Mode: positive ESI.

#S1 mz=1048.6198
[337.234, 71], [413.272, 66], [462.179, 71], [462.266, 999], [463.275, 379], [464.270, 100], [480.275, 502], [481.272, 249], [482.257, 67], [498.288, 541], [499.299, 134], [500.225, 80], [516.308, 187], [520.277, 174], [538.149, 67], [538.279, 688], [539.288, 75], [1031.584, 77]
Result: Composition C52H94N3O14S2+; not identified further. Another ion of the same compound would help confirm this. Retention time: 265 s.
Fragment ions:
1031.584: C52H91N2O14S2+ (loss of NH3)

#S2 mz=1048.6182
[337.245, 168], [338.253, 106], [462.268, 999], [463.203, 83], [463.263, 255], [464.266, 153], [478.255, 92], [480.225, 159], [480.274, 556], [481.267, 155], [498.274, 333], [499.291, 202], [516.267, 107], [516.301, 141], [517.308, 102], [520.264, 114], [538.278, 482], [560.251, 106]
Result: Composition C52H94N3O14S2+; not identified further. Another ion of the same compound would help confirm this. Retention time: 267 s.

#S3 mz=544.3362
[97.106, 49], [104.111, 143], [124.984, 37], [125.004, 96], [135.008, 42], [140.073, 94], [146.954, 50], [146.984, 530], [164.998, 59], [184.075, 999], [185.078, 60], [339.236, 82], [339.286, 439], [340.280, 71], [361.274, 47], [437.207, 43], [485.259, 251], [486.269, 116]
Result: Composition C26H52NNaO7P+; not identified further. Retention time: 356 s.
Fragment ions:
146.984: C4H4O4P+
485.259: C23H43NaO7P+ (loss of C3H9N)

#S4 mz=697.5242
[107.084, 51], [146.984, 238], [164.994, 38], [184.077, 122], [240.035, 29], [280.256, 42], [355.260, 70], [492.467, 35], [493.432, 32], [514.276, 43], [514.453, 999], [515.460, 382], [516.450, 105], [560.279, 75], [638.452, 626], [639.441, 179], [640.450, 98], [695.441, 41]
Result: Ion C37H75N2NaO6P+, likely [M+Na]+ of C37H75N2O6P; structure open. Retention time: 483 s.
Fragment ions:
146.984: C4H4O4P+
184.077: C12H10NO+
638.452: C34H66NNaO6P+ (loss of C3H9N)
639.441: C33H65N2NaO6P+ (loss of C4H10)

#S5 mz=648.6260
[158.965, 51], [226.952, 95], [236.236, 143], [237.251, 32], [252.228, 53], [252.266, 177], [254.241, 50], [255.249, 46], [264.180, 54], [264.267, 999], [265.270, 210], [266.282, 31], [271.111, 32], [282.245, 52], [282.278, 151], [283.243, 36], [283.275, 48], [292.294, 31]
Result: Head-group and chain ions give ceramide: Cer 18:1;O2/24:1, C42H81NO3, [M+H]+. Retention time: 691 s.
Fragment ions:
236.236: C16H30N+
252.266: C17H34N+
264.267: C18H34N+
282.245: C17H32NO2+
282.278: C18H36NO+

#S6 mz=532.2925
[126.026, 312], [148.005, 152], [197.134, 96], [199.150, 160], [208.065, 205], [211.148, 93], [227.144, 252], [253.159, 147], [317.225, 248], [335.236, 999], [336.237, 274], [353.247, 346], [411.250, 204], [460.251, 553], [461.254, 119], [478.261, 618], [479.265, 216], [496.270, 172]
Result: Level 3: related to the [M+H]+ ion of a known compound, CC(CCC(=O)NCCS(=O)(=O)O)C1CCC2C3C(O)CC4CC(=O)CCC4(C)C3CC(O)C12C, with +H2O (+18.0106 Da). That gives C26H46NO8S+. The formula is firmer than the structure. Retention time: 231 s.
Fragment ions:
208.065: C7H14NO4S+
211.148: C16H19+
227.144: C16H19O+
253.159: C18H21O+
317.225: C24H29+
335.236: C24H31O+ (loss of C2H15NO7S)
460.251: C26H38NO4S+ (loss of H8O4)
478.261: C26H40NO5S+ (loss of 3 H2O)
496.270: C26H42NO6S+ (loss of 2 H2O)

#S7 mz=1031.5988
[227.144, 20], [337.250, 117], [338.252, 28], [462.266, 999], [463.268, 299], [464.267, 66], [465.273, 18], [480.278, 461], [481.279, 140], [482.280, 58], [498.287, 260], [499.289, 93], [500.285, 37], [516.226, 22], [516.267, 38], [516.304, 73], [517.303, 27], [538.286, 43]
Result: Composition C52H91N2O14S2+; not identified further. Retention time: 266 s.
Chance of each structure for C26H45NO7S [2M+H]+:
Taurocholic acid, CC(CCC(=O)NCCS(=O)(=O)O)C1CCC2C3C(O)CC4CC(O)CCC4(C)C3CC(O)C12C 30%
CC1CC(O)CC2CC(O)C3C(CC(O)C4(C)C(C(C)CCC(=O)NCCS(=O)(=O)O)CCC34)C12 3%
not listed 67%

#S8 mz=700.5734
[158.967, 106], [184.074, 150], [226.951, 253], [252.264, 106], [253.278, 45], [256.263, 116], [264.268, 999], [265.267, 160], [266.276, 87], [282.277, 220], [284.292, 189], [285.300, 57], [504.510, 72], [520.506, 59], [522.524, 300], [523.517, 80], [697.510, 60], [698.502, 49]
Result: [M+H]+ of HexCer 18:1;O2/16:0, C40H77NO8 (rule-based lipid annotation). Retention time: 526 s.
Fragment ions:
256.263: C16H34NO+
264.268: C18H34N+
282.277: C18H36NO+
284.292: C18H38NO+
504.510: C34H66NO+ (loss of C6H12O7)
520.506: C34H66NO2+ (loss of C6H12O6)
522.524: C34H68NO2+ (loss of C6H10O6)

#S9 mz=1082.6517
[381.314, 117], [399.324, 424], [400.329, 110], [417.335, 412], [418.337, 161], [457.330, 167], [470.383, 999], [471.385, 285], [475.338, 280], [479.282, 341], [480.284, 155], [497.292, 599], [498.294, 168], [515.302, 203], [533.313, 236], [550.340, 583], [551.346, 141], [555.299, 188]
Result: Composition C54H100NO16S2+; not identified further. Another ion of the same compound would help confirm this. Retention time: 289 s.
Fragment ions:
381.314: C27H41O+
399.324: C27H43O2+
417.335: C27H45O3+

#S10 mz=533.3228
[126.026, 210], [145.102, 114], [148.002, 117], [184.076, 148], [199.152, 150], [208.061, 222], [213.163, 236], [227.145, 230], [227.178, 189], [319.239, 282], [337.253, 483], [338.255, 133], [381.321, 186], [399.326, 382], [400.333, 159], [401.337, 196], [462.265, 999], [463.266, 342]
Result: Taurocholic acid, CC(CCC(=O)NCCS(=O)(=O)O)C1CCC2C3C(O)CC4CC(O)CCC4(C)C3CC(O)C12C or a close isomer (C26H45NO7S, [M+NH4]+). Likely class: Steroids and steroid derivatives. Retention time: 317 s.
Fragment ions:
145.102: C11H13+
184.076: C12H10NO+
199.152: C12H23S+
208.061: C10H10NO4+
213.163: C16H21+
381.321: C24H45OS+ (loss of C2H4N2O6)
401.337: C22H45N2O4+ (loss of C4H4O3S)
462.265: C26H40NO4S+ (loss of H9NO3)
Chance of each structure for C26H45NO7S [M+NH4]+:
Taurocholic acid, CC(CCC(=O)NCCS(=O)(=O)O)C1CCC2C3C(O)CC4CC(O)CCC4(C)C3CC(O)C12C 48%
CC(CCC(=O)NCCS(=O)(=O)O)C1CCC2C3(O)CCC4CC(O)CCC4(C)C3CC(O)C12C 15%
CC1CC(O)CC2CC(O)C3C(CC(O)C4(C)C(C(C)CCC(=O)NCCS(=O)(=O)O)CCC34)C12 4%
not listed 33%

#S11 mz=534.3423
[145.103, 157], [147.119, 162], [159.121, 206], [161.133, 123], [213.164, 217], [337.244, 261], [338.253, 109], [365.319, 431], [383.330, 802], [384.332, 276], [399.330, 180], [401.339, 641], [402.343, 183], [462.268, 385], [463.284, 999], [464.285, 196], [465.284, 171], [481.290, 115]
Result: Composition C27H52NO7S+; not identified further. Likely class: Steroids and steroid derivatives. Retention time: 325 s.
Fragment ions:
145.103: C8H17S+
147.119: C8H19S+
159.121: C9H19S+
161.133: C12H17+
213.164: C16H21+
383.330: C24H47OS+ (loss of C3H5NO6)
399.330: C24H47O2S+ (loss of C3H5NO5)
463.284: C27H43O4S+ (loss of H9NO3)
465.284: C23H45O7S+ (loss of C4H7N)

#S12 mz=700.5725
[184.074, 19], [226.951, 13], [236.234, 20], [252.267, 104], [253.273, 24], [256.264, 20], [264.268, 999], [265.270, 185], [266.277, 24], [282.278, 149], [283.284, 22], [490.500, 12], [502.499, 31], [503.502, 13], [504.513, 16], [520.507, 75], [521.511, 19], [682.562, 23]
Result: Lipid: HexCer 18:1;O2/16:0 (C40H77NO8, [M+H]+). Retention time: 516 s.
Fragment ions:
252.267: C17H34N+
264.268: C18H34N+
282.278: C18H36NO+
520.507: C34H66NO2+ (loss of C6H12O6)

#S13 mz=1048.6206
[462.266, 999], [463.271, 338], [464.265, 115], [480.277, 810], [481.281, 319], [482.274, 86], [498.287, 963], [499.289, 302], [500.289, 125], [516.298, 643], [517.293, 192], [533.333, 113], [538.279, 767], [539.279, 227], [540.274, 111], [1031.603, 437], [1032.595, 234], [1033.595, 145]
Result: Composition C52H94N3O14S2+; not identified further. Another ion of the same compound would help confirm this. Retention time: 258 s.
Fragment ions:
1031.603: C52H91N2O14S2+ (loss of NH3)
1032.595: C51H90N3O14S2+ (loss of CH4)

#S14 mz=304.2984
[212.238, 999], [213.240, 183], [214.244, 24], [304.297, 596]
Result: Benzododecinium, CCCCCCCCCCCC[N+](C)(C)Cc1ccccc1 or a close isomer (C21H38N, [M]+). Retention time: 333 s.
Fragment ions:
212.238: C14H30N+ (loss of C7H8)
304.297: C21H38N+ (precursor)
Chance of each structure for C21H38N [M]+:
Benzododecinium, CCCCCCCCCCCC[N+](C)(C)Cc1ccccc1 95%
not listed 5%

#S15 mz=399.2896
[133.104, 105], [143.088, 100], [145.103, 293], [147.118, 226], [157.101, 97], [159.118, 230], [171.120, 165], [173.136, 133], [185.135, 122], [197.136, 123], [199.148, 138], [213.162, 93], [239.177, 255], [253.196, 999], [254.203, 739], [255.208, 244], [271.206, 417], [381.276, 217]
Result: Ion C26H39O3+, likely [M+H-2H2O]+ of C26H42O5; structure open. Likely class: Steroids and steroid derivatives. Retention time: 320 s.
Fragment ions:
147.118: C11H15+
157.101: C12H13+
159.118: C12H15+
199.148: C15H19+
213.162: C16H21+ (loss of C10H18O3)
239.177: C18H23+ (loss of C8H16O3)
253.196: C19H25+ (loss of C7H14O3)
271.206: C19H27O+ (loss of C7H12O2)
381.276: C26H37O2+ (loss of H2O)

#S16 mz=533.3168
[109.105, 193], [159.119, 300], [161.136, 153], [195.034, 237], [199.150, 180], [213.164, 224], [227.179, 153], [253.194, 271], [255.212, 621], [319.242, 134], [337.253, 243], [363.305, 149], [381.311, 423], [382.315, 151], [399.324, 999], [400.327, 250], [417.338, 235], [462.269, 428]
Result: Level 3: C27H48O8S | [M+H]+ | CC(CCCC(C)(O)COS(=O)(=O)O)C1CCC2C3C(O)CC4CC(O)CCC4(C)C3CC(O)C12C or isomer. Retention time: 276 s.
Fragment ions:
159.119: C9H19S+
161.136: C9H21S+
213.164: C16H21+
227.179: C17H23+
253.194: C19H25+
363.305: C24H43S+ (loss of C3H6O8)
417.338: C24H49O3S+ (loss of C3O5)

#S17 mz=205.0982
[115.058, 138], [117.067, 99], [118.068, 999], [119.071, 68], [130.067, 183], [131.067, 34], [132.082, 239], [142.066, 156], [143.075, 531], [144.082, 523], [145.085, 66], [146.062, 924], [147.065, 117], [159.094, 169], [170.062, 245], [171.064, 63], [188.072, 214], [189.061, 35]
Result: Tryptophan, C11H12N2O2, [M+H]+, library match (level 2). SMILES NC(Cc1c[nH]c2ccccc12)C(=O)O. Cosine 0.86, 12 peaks. Retention time: 55 s.
Fragment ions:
117.067: C4H9N2O2+ (loss of C7H4)
132.082: C9H10N+ (*Cc1c[nH]c2ccccc12)
142.066: C10H8N+ (loss of CH5NO2)
144.082: C10H10N+ (loss of CH3NO2)
146.062: C9H8NO+ (loss of C2H5NO)
170.062: C11H8NO+ (loss of H2O + NH3)
188.072: C11H10NO2+ (loss of NH3)

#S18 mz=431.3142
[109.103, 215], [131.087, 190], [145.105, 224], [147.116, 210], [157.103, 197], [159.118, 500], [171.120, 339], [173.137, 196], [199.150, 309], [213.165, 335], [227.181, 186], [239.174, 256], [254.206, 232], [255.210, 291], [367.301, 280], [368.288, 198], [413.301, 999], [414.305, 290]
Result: Composition C27H43O4+; not identified further. Retention time: 313 s.
Fragment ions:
109.103: C8H13+
131.087: C10H11+
147.116: C11H15+
159.118: C12H15+
199.150: C15H19+
213.165: C16H21+
227.181: C17H23+
255.210: C19H27+ (loss of C8H16O4)
367.301: C26H39O+ (loss of CH2O2 + H2O)
413.301: C27H41O3+ (loss of H2O)

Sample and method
Source given for the study: animalia
Instrument: maXis
Preparation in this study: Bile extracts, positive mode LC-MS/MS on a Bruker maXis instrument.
Method: positive mode LC-MS/MS, maXis
Material: bile
Study: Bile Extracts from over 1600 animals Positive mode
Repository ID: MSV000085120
